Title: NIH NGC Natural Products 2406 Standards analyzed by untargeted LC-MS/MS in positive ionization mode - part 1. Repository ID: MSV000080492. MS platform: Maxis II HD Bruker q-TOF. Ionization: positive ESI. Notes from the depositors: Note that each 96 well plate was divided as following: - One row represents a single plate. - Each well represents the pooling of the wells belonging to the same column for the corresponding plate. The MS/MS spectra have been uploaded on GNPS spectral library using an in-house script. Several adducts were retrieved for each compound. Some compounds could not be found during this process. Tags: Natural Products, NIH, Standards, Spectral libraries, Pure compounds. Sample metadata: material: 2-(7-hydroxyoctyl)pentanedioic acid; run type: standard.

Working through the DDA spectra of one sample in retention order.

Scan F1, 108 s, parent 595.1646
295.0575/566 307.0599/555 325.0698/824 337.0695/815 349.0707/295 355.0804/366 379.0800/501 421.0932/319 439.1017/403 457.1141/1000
Composition C27H31O15+; not identified further. Likely class: Flavonoids.

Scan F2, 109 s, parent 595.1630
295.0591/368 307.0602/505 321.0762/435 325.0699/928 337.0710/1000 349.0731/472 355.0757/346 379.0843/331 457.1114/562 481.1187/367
Composition C27H31O15+; not identified further.

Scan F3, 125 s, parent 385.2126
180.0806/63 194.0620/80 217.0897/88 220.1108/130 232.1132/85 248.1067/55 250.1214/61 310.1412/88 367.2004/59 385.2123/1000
Composition C22H29N2O4+; not identified further.
